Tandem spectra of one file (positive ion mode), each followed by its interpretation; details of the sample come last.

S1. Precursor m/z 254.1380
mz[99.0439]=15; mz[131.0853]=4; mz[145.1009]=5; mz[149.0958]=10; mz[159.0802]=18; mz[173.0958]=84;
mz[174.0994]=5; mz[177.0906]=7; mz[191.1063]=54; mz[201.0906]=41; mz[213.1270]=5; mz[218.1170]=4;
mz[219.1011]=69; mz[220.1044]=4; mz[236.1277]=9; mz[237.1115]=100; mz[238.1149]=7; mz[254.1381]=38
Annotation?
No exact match. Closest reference: Ambrosic acid, C=C(C(=O)O)C1CC2(C)C(=O)CCC23OC1CC3C ([M+NH4]+ 282.1700), shifted by -28.0313 (-C2H4). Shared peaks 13, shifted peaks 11. That gives C13H16O4 ([M+NH4]+). The formula is firmer than the structure. tR 3.3 min.

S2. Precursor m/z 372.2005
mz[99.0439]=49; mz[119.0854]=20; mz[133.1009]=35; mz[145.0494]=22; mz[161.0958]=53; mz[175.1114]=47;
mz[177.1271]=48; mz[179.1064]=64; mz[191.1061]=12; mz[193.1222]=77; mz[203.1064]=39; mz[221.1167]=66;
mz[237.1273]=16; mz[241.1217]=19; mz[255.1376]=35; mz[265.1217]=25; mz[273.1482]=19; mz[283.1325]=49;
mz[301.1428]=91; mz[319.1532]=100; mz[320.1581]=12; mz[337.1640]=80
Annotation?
C18H30NO7+; most likely C18H26O7 as [M+NH4]+. No structure assigned. Estimated probability 0.97. tR 3.4 min.

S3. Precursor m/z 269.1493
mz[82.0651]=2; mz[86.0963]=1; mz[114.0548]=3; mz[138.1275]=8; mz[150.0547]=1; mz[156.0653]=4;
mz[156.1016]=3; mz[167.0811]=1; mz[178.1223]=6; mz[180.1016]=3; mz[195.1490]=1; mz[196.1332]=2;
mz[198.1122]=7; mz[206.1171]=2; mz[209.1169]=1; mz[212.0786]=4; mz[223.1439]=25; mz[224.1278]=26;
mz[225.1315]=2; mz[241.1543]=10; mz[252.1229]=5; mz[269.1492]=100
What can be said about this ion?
Tentative composition C13H21N2O4+. Estimated probability 0.77. tR 3.4 min.

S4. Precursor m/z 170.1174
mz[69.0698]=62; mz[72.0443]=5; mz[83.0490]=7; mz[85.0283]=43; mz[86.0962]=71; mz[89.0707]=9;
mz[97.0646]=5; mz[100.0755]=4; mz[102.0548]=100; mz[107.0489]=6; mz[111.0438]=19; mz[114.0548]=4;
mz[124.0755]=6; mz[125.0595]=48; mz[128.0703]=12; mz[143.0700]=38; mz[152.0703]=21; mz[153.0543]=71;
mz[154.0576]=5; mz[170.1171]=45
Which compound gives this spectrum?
Composition C9H16NO2+; not identified further. Estimated probability 0.99. tR 3.3 min.

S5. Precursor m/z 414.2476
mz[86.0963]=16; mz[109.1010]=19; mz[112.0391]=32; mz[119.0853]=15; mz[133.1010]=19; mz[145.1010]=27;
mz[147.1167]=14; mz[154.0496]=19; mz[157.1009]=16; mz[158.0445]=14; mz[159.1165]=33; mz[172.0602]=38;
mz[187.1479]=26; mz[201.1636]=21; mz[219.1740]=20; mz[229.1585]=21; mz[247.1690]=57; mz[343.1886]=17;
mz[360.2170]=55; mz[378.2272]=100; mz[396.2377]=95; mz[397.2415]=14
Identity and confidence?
C21H36NO7+; most likely C21H35NO7 as [M+H]+. No structure assigned. Estimated probability 0.84. tR 3.3 min.

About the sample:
Sample origin: Alternaria
Instrument: Q Exactive
Method: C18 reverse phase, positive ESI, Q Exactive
Time: 3 weeks
Material: fungal culture extract
Extract: ethyl acetate
Study: Chemical and Genetic Fungal Diversity
Tags: LCMS, ALTERNARIA
